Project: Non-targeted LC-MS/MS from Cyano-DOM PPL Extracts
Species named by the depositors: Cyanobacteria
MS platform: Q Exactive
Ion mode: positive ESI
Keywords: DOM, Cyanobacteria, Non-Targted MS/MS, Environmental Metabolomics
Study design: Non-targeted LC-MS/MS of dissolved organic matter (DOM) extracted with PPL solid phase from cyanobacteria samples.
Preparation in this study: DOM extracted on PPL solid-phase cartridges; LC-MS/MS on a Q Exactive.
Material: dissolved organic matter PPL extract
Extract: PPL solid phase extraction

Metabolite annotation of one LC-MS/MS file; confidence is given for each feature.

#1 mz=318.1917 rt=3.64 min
74.0965 31 | 97.0650 49 <C6H9O+> | 101.0600 45 <C5H9O2+> | 109.0650 44 <C7H9O+> | 123.0805 31 <C8H11O+> | 139.0751 33 <C8H11O2+> | 141.0908 48 <C8H13O2+> | 169.0859 51 <C9H13O3+> | 183.1015 100 <C10H15O3+> | 225.1122 44 <C12H17O4+ (C3H11NO2 lost)> | 265.1436 41 <C15H21O4+ (2 H2O + NH3 lost)> | 283.1178 34 | 283.1543 52 <C15H23O5+ (H2O + NH3 lost)> | 300.0370 36
-> Ion formula C15H28NO6+; adduct and structure open.

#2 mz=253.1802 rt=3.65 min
85.0649 14 <C5H9O+> | 93.0701 6 <C7H9+> | 97.0651 7 <C6H9O+> | 99.0443 11 <C5H7O2+> | 99.0807 6 <C6H11O+> | 107.0858 8 <C8H11+> | 111.0807 22 <C7H11O+> | 123.0806 7 <C8H11O+> | 125.0961 100 <C8H13O+> | 135.1166 6 <C10H15+> | 177.1272 8 <C12H17O+ (C3H8O2 lost)> | 217.1588 6 <C15H21O+ (2 H2O lost)> | 235.1695 14 <C15H23O2+ (H2O lost)> | 253.1799 18 <C15H25O3+ (precursor)>
-> Ion formula C15H25O3+; adduct and structure open.

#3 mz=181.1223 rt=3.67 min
57.0701 21 <C4H9+> | 69.0335 15 <C4H5O+> | 83.0492 19 <C5H7O+ (C6H10O lost)> | 95.0494 40 <C6H7O+ (C5H10O lost)> | 97.0651 12 <C6H9O+ (C5H8O lost)> | 116.9721 17 | 121.1013 30 <C9H13+ (C2H4O2 lost)> | 123.0805 40 <C8H11O+ (C3H6O lost)> | 125.0598 79 <C7H9O2+ (C4H8 lost)> | 135.0804 19 <C9H11O+ (C2H6O lost)> | 135.1167 12 <C10H15+ (CH2O2 lost)> | 139.0753 13 <C8H11O2+ (C3H6 lost)> | 163.1117 100 <C11H15O+ (H2O lost)> | 181.1221 73 <C11H17O2+ (precursor)>
-> C11H17O2+; most likely C11H16O2 as [M+H]+. No structure assigned.
Structure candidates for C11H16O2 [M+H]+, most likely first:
3-methyl-1-(7-oxabicyclo[2.2.1]heptan-2-yl)but-2-en-1-one, CC(C)=CC(=O)C1CC2CCC1O2 (0.10)
2,2-dimethyl-5,6,7,8-tetrahydro-3H-chromen-4-one, CC1(C)CC(=O)C2=C(CCCC2)O1 (0.06)
CC(C)=CC(=O)CC1CCCC1=O (in silico) (0.03)
none of these (0.81)

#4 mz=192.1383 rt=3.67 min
58.0653 14 <C3H8N+> | 105.0702 10 <C8H9+ (C4H9NO lost)> | 133.0647 51 <C9H9O+ (C3H9N lost)> | 192.1381 100 <C12H18NO+ (precursor)>
-> Ion formula C12H18NO+; adduct and structure open.
Structure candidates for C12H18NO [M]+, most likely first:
(4-acetylphenyl)methyl-trimethylazanium, CC(=O)c1ccc(C[N+](C)(C)C)cc1 (0.30)
none of these (0.70)

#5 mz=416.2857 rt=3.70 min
69.0699 6 <C5H9+> | 73.0285 9 <C3H5O2+> | 81.0700 13 <C6H9+> | 87.0442 14 <C4H7O2+> | 89.0599 100 <C4H9O2+> | 99.0807 46 <C6H11O+> | 107.0705 7 <C4H11O3+> | 133.0858 45 <C6H13O3+> | 143.1067 18 <C8H15O2+> | 177.1119 21 <C8H17O4+> | 187.1326 12 <C10H19O3+> | 195.1224 10 <C8H19O5+> | 239.1490 8 <C10H23O6+> | 399.2585 60 <C18H39O9+ (NH3 lost)>
-> C18H42NO9+; most likely C18H38O9 as [M+NH4]+. No structure assigned. Class: Organooxygen compounds.

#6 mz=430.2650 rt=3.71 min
59.0494 21 <C3H7O+> | 87.0443 100 <C4H7O2+> | 89.0599 93 <C4H9O2+> | 99.0445 12 <C5H7O2+> | 103.0393 91 <C4H7O3+> | 103.0757 13 <C5H11O2+> | 117.0548 11 <C5H9O3+> | 127.0754 15 <C7H11O2+> | 130.1591 21 | 133.0859 62 <C6H13O3+> | 147.0653 12 <C6H11O4+> | 177.1122 15 <C8H17O4+> | 395.2270 12 <C18H35O9+ (H2O + NH3 lost)> | 413.2379 14 <C18H37O10+ (NH3 lost)>
-> Ion formula C18H40NO10+; adduct and structure open.

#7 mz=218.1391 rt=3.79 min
95.0858 7 <C7H11+> | 97.0651 19 <C6H9O+> | 113.0963 9 <C7H13O+> | 115.0755 5 <C6H11O2+> | 143.0703 5 <C7H11O3+ (C3H9NO lost)> | 155.1066 100 <C9H15O2+ (CH5NO2 lost)> | 201.1119 19 <C10H17O4+ (NH3 lost)>
-> Ion formula C10H20NO4+; adduct and structure open.

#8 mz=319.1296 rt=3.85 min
71.0492 40 <C4H7O+> | 81.0700 41 <C6H9+> | 93.0702 81 <C7H9+> | 107.0858 41 <C8H11+> | 116.0708 42 <C5H10NO2+> | 121.1013 48 <C9H13+> | 127.1118 58 <C8H15O+> | 133.1012 38 <C10H13+> | 145.1011 43 <C11H13+> | 241.0973 90 <C14H13N2O2+ (C2H6O3 lost)> | 256.0966 52 <C15H14NO3+ (CH5NO2 lost)> | 283.1079 100 <C16H15N2O3+ (2 H2O lost)> | 301.1181 53 <C16H17N2O4+ (H2O lost)> | 301.2155 44
-> Best ion formula, uncertain: C16H19N2O5+.
Structure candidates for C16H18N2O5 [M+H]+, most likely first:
CC12CCC(C(=O)Nc3ccccc3[N+](=O)[O-])(OC1=O)C2(C)C (0.38)
CC1=C(C)CC(C(=O)Nc2cccc([N+](=O)[O-])c2)C(C(=O)O)C1 (0.05)
4-(1-adamantyl)-2,6-dinitrophenol, O=[N+]([O-])c1cc(C23CC4CC(CC(C4)C2)C3)cc([N+](=O)[O-])c1O (0.04)
none of these (0.53)

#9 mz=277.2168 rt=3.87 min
81.0700 41 <C6H9+> | 85.0649 51 <C5H9O+> | 93.0701 40 <C7H9+> | 95.0858 45 <C7H11+> | 107.0858 51 <C8H11+> | 109.1014 36 <C8H13+> | 121.1013 39 <C9H13+> | 123.0805 58 <C8H11O+> | 125.0962 34 <C8H13O+> | 133.1011 41 <C10H13+> | 135.1167 53 <C10H15+> | 173.1324 41 <C13H17+> | 259.2060 31 <C18H27O+ (H2O lost)> | 277.2165 100 <C18H29O2+ (precursor)>
-> Ion formula C18H29O2+; adduct and structure open.

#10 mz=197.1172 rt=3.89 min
93.0701 13 <C7H9+> | 95.0858 8 <C7H11+> | 107.0858 32 <C8H11+ (C3H6O3 lost)> | 109.1014 14 <C8H13+ (C3H4O3 lost)> | 119.0856 7 <C9H11+ (C2H6O3 lost)> | 123.0805 14 <C8H11O+ (C3H6O2 lost)> | 133.1011 28 <C10H13+ (CH2O2 + H2O lost)> | 135.1167 36 <C10H15+ (CH2O3 lost)> | 137.0959 14 <C9H13O+ (C2H4O2 lost)> | 139.0752 7 | 151.1117 14 <C10H15O+ (CH2O2 lost)> | 161.0961 26 <C11H13O+ (2 H2O lost)> | 179.1065 87 <C11H15O2+ (H2O lost)> | 197.1169 100 <C11H17O3+ (precursor)>
-> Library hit: Loliolide; C11H16O3; [M+H]+; CC1(C)CC(O)CC2(C)OC(=O)C=C12. Belongs to Benzofurans.

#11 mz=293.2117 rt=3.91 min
71.0492 55 <C4H7O+> | 93.0701 100 <C7H9+> | 99.0443 55 <C5H7O2+> | 107.0858 47 <C8H11+> | 121.1013 73 <C9H13+> | 123.0805 49 <C8H11O+> | 125.0961 65 <C8H13O+> | 133.1012 96 <C10H13+> | 147.1169 49 <C11H15+> | 149.0961 48 <C10H13O+> | 167.1065 57 <C10H15O2+> | 190.0861 98 | 275.2007 82 <C18H27O2+ (H2O lost)> | 293.2113 89 <C18H29O3+ (precursor)>
-> Ion formula C18H29O3+; adduct and structure open.

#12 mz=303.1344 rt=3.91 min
215.0817 4 <C12H11N2O2+ (C4H8O2 lost)> | 229.1335 6 <C14H17N2O+ (C2H2O3 lost)> | 243.1129 22 <C14H15N2O2+ (C2H4O2 lost)> | 257.1284 43 <C15H17N2O2+ (CH2O2 lost)> | 285.1234 100 <C16H17N2O3+ (H2O lost)> | 303.1340 16 <C16H19N2O4+ (precursor)>
-> Ion formula C16H19N2O4+; adduct and structure open.

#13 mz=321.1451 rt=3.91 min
243.1129 16 <C14H15N2O2+ (C2H6O3 lost)> | 257.1284 16 <C15H17N2O2+ (CH2O2 + H2O lost)> | 258.1125 23 <C15H16NO3+ (CH5NO2 lost)> | 285.1234 100 <C16H17N2O3+ (2 H2O lost)> | 303.1339 27 <C16H19N2O4+ (H2O lost)> | 304.1180 9 <C16H18NO5+ (NH3 lost)>
-> C16H21N2O5+; most likely C16H20N2O5 as [M+H]+. No structure assigned.

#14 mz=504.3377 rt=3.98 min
73.0285 13 <C3H5O2+> | 74.0964 9 | 81.0701 11 <C6H9+> | 87.0442 30 <C4H7O2+> | 89.0599 100 <C4H9O2+> | 99.0808 25 <C6H11O+> | 103.0393 9 <C4H7O3+> | 117.0910 8 <C6H13O2+> | 130.1590 25 | 133.0859 74 <C6H13O3+> | 143.1067 15 <C8H15O2+> | 177.1119 18 <C8H17O4+> | 187.1328 7 <C10H19O3+> | 487.3106 29 <C22H47O11+ (NH3 lost)>
-> Ion formula C22H50NO11+; adduct and structure open. Class: Organooxygen compounds.

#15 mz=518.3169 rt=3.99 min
73.0284 7 <C3H5O2+> | 81.0700 16 <C6H9+> | 87.0442 23 <C4H7O2+> | 89.0598 100 <C4H9O2+> | 99.0807 42 <C6H11O+> | 103.0393 63 <C4H7O3+> | 130.1589 6 | 133.0858 75 <C6H13O3+> | 143.1067 20 <C8H15O2+> | 147.0651 7 <C6H11O4+> | 177.1119 19 <C8H17O4+> | 187.1327 12 <C10H19O3+> | 231.1591 6 <C12H23O4+> | 501.2895 31 <C22H45O12+ (NH3 lost)>
-> C22H48NO12+; most likely C22H44O12 as [M+NH4]+. No structure assigned.

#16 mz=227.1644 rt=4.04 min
71.0492 22 <C4H7O+> | 95.0858 16 <C7H11+> | 107.0857 18 <C8H11+> | 109.1014 64 <C8H13+> | 111.0807 16 <C7H11O+> | 113.0599 20 <C6H9O2+> | 121.1013 47 <C9H13+> | 123.0805 44 <C8H11O+> | 125.0962 100 <C8H13O+> | 127.1118 37 <C8H15O+> | 149.0962 20 <C10H13O+ (C3H10O2 lost)> | 151.1118 28 <C10H15O+ (C3H8O2 lost)> | 167.1066 32 <C10H15O2+ (C3H8O lost)> | 209.1535 40 <C13H21O2+ (H2O lost)>
-> C13H23O3+; most likely C13H22O3 as [M+H]+. No structure assigned.

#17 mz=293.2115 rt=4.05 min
71.0492 45 <C4H7O+> | 93.0701 24 <C7H9+> | 99.0443 48 <C5H7O2+> | 107.0858 25 <C8H11+> | 123.0805 20 <C8H11O+> | 125.0961 28 <C8H13O+> | 127.1117 100 <C8H15O+> | 133.1011 25 <C10H13+> | 147.1168 30 <C11H15+> | 149.0961 22 <C10H13O+> | 155.1066 60 <C9H15O2+> | 189.1273 25 <C13H17O+> | 275.2005 37 <C18H27O2+ (H2O lost)> | 293.2104 60 <C18H29O3+ (precursor)>
-> Ion formula C18H29O3+; adduct and structure open.

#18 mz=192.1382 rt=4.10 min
58.0653 13 <C3H8N+> | 105.0702 10 <C8H9+ (C4H9NO lost)> | 128.0193 2 | 133.0647 52 <C9H9O+ (C3H9N lost)> | 192.1380 100 <C12H18NO+ (precursor)>
-> Ion formula C12H18NO+; adduct and structure open.
Structure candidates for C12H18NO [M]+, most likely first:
(4-acetylphenyl)methyl-trimethylazanium, CC(=O)c1ccc(C[N+](C)(C)C)cc1 (0.30)
none of these (0.70)

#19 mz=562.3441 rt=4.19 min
80.0545 10 | 87.0442 33 <C4H7O2+> | 89.0598 100 <C4H9O2+> | 102.0679 11 | 103.0393 92 <C4H7O3+> | 103.0756 7 <C5H11O2+> | 124.0807 7 | 131.0702 10 <C6H11O3+> | 133.0859 74 <C6H13O3+> | 147.0652 10 <C6H11O4+> | 155.0991 7 | 177.1120 32 <C8H17O4+> | 199.1250 9 | 221.1384 13 <C10H21O5+>
-> C24H52NO13+; most likely C24H48O13 as [M+NH4]+. No structure assigned.
Structure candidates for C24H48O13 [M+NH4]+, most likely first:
CCOC(=O)COCCOCCOCCOCCOCCOCCOCCOCCOCCOCCO (in silico) (0.19)
COC(=O)CCOCCOCCOCCOCCOCCOCCOCCOCCOCCOCCO (0.03)
none of these (0.78)

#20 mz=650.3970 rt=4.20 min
59.0493 6 <C3H7O+> | 81.0701 7 <C6H9+> | 87.0443 22 <C4H7O2+> | 89.0599 100 <C4H9O2+> | 99.0807 16 <C6H11O+> | 103.0393 48 <C4H7O3+> | 131.0702 7 <C6H11O3+> | 133.0859 72 <C6H13O3+> | 143.1067 11 <C8H15O2+> | 147.0652 6 <C6H11O4+> | 177.1119 21 <C8H17O4+> | 187.1327 7 <C10H19O3+> | 231.1593 8 <C12H23O4+> | 633.3685 12 <C28H57O15+ (NH3 lost)>
-> C28H60NO15+; most likely C28H56O15 as [M+NH4]+. No structure assigned.

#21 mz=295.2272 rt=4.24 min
69.0335 14 <C4H5O+> | 81.0700 13 <C6H9+> | 85.0649 13 <C5H9O+> | 93.0701 11 <C7H9+> | 95.0858 14 <C7H11+> | 107.0858 11 <C8H11+> | 109.1014 12 <C8H13+> | 121.1012 11 <C9H13+> | 125.0961 100 <C8H13O+> | 133.1011 11 <C10H13+> | 173.1324 11 | 183.1378 12 <C11H19O2+> | 277.2160 18 <C18H29O2+ (H2O lost)> | 295.2267 18 <C18H31O3+ (precursor)>
-> Ion formula C18H31O3+; adduct and structure open.

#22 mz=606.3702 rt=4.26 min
87.0442 35 <C4H7O2+> | 89.0598 100 <C4H9O2+> | 102.0679 11 | 103.0393 88 <C4H7O3+> | 103.0756 6 <C5H11O2+> | 117.0912 7 <C6H13O2+> | 124.0807 8 | 131.0703 11 <C6H11O3+> | 133.0858 74 <C6H13O3+> | 147.0651 9 <C6H11O4+> | 155.0989 6 | 177.1120 29 <C8H17O4+> | 199.1250 6 | 221.1384 14 <C10H21O5+>
-> C26H56NO14+; most likely C26H52O14 as [M+NH4]+. No structure assigned.
Structure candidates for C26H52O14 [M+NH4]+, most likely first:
CCOC(=O)COCCOCCOCCOCCOCCOCCOCCOCCOCCOCCOCCO (in silico) (0.11)
COC(=O)CCOCCOCCOCCOCCOCCOCCOCCOCCOCCOCCOCCO (0.06)
none of these (0.83)

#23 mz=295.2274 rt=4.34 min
69.0335 17 <C4H5O+> | 81.0700 19 <C6H9+> | 85.0649 18 <C5H9O+> | 95.0858 31 <C7H11+> | 107.0858 18 <C8H11+> | 109.1014 18 <C8H13+> | 113.0963 17 <C7H13O+> | 121.1013 18 <C9H13+> | 125.0961 100 <C8H13O+> | 133.1011 17 <C10H13+> | 173.1324 23 | 181.0858 34 <C10H13O3+> | 277.2159 24 <C18H29O2+ (H2O lost)> | 295.2272 25 <C18H31O3+ (precursor)>
-> Ion formula C18H31O3+; adduct and structure open.

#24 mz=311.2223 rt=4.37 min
71.0491 71 <C4H7O+> | 85.0649 50 <C5H9O+> | 93.0701 57 <C7H9+> | 95.0858 50 <C7H11+> | 99.0443 70 <C5H7O2+> | 105.0702 53 <C8H9+> | 107.0858 100 <C8H11+> | 109.0650 60 <C7H9O+> | 119.0856 65 <C9H11+> | 125.0961 86 <C8H13O+> | 171.1167 74 <C13H15+> | 175.1479 53 <C13H19+> | 275.2005 78 <C18H27O2+ (2 H2O lost)> | 293.2113 56 <C18H29O3+ (H2O lost)>
-> Ion formula C18H31O4+; adduct and structure open.

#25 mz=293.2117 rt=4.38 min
71.0491 52 <C4H7O+> | 85.0649 91 <C5H9O+> | 93.0701 45 <C7H9+> | 95.0857 53 <C7H11+> | 99.0443 62 <C5H7O2+> | 107.0858 53 <C8H11+> | 123.0805 54 <C8H11O+> | 125.0961 56 <C8H13O+> | 127.1117 67 <C8H15O+> | 145.1012 58 <C11H13+> | 147.1168 46 <C11H15+> | 163.1116 91 <C11H15O+> | 275.2005 72 <C18H27O2+ (H2O lost)> | 293.2113 100 <C18H29O3+ (precursor)>
-> Ion formula C18H29O3+; adduct and structure open.

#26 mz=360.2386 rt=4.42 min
74.0964 44 | 83.0856 29 <C6H11+> | 95.0858 30 <C7H11+> | 97.0650 26 <C6H9O+> | 109.0650 30 <C7H9O+> | 109.1014 28 <C8H13+> | 123.0805 27 <C8H11O+> | 205.1222 46 | 233.1173 32 | 251.1279 56 | 267.1589 39 <C15H23O4+ (C3H11NO2 lost)> | 289.1795 42 <C18H25O3+ (H9NO3 lost)> | 307.1899 89 <C18H27O4+ (2 H2O + NH3 lost)> | 325.2007 100 <C18H29O5+ (H2O + NH3 lost)>
-> Ion formula C18H34NO6+; adduct and structure open.

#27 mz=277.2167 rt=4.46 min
81.0700 42 <C6H9+> | 85.0649 56 <C5H9O+> | 93.0701 42 <C7H9+> | 95.0857 45 <C7H11+> | 107.0858 53 <C8H11+> | 109.1014 35 <C8H13+> | 121.1012 44 <C9H13+> | 123.0805 54 <C8H11O+> | 125.0961 32 <C8H13O+> | 133.1011 36 <C10H13+> | 135.1167 27 <C10H15+> | 149.0961 36 <C10H13O+> | 259.2058 32 <C18H27O+ (H2O lost)> | 277.2161 100 <C18H29O2+ (precursor)>
-> Ion formula C18H29O2+; adduct and structure open.

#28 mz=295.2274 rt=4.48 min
71.0491 24 <C4H7O+> | 81.0700 30 <C6H9+> | 85.0649 42 <C5H9O+> | 93.0701 23 <C7H9+> | 95.0857 42 <C7H11+> | 107.0858 29 <C8H11+> | 109.1014 32 <C8H13+> | 121.1012 31 <C9H13+> | 125.0961 100 <C8H13O+> | 133.1011 25 <C10H13+> | 173.1324 30 | 259.2056 21 <C18H27O+ (2 H2O lost)> | 277.2162 43 <C18H29O2+ (H2O lost)> | 295.2270 32 <C18H31O3+ (precursor)>
-> Ion formula C18H31O3+; adduct and structure open.

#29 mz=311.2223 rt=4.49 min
71.0492 30 <C4H7O+> | 81.0700 28 <C6H9+> | 85.0649 53 <C5H9O+> | 93.0702 33 <C7H9+> | 95.0858 35 <C7H11+> | 99.0443 32 <C5H7O2+> | 107.0858 37 <C8H11+> | 119.0857 27 <C9H11+> | 121.1013 50 <C9H13+> | 125.0961 52 <C8H13O+> | 161.1324 57 <C12H17+> | 257.1900 28 <C18H25O+ (3 H2O lost)> | 275.2007 100 <C18H27O2+ (2 H2O lost)> | 293.2110 64 <C18H29O3+ (H2O lost)>
-> Ion formula C18H31O4+; adduct and structure open.

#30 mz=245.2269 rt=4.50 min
81.0700 11 <C6H9+> | 95.0857 19 <C7H11+> | 107.0858 12 <C8H11+> | 109.1014 18 <C8H13+> | 121.1013 13 <C9H13+> | 123.1168 13 <C9H15+> | 135.1167 13 <C10H15+> | 149.1325 17 <C11H17+ (C7H12 lost)> | 161.1324 10 <C12H17+ (C6H12 lost)> | 163.1482 17 <C12H19+ (C6H10 lost)> | 171.1014 8 | 175.1480 16 <C13H19+ (C5H10 lost)> | 189.1636 17 <C14H21+ (C4H8 lost)> | 245.2265 100 <C18H29+ (precursor)>
-> Ion formula C18H29+; adduct and structure open.

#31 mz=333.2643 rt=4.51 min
67.0543 29 <C5H7+> | 69.0699 14 <C5H9+> | 81.0700 54 <C6H9+> | 83.0856 37 <C6H11+> | 85.0649 31 <C5H9O+> | 89.0599 90 | 95.0858 89 <C7H11+> | 109.1014 100 <C8H13+> | 121.1013 17 <C9H13+> | 123.1169 29 <C9H15+> | 133.0859 35 | 151.0965 55 <C6H15O4+> | 165.1638 21 <C12H21+> | 179.1065 15 <C11H15O2+>
-> Best ion formula, uncertain: C18H37O5+.

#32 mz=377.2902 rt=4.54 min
81.0700 84 <C6H9+> | 85.0649 41 <C5H9O+> | 89.0598 73 <C4H9O2+> | 93.0701 50 <C7H9+> | 95.0857 87 <C7H11+> | 107.0858 49 <C8H11+> | 109.1014 100 <C8H13+> | 121.1012 46 <C9H13+> | 123.1169 43 <C9H15+> | 135.1167 56 <C10H15+> | 153.1273 91 <C10H17O+> | 171.1378 62 <C10H19O2+> | 305.2477 43 <C20H33O2+ (H8O4 lost)> | 323.2590 41 <C20H35O3+ (3 H2O lost)>
-> Ion formula C20H41O6+; adduct and structure open.

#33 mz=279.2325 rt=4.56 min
81.0700 49 <C6H9+> | 85.0649 30 <C5H9O+> | 93.0701 35 <C7H9+> | 95.0857 48 <C7H11+> | 99.0443 53 <C5H7O2+> | 107.0858 40 <C8H11+> | 109.1014 51 <C8H13+> | 121.1013 49 <C9H13+> | 125.0961 58 <C8H13O+> | 133.1011 31 <C10H13+> | 135.1167 33 <C10H15+> | 151.1118 100 <C10H15O+> | 175.1481 37 <C13H19+> | 279.2319 53 <C18H31O2+ (precursor)>
-> Ion formula C18H31O2+; adduct and structure open.
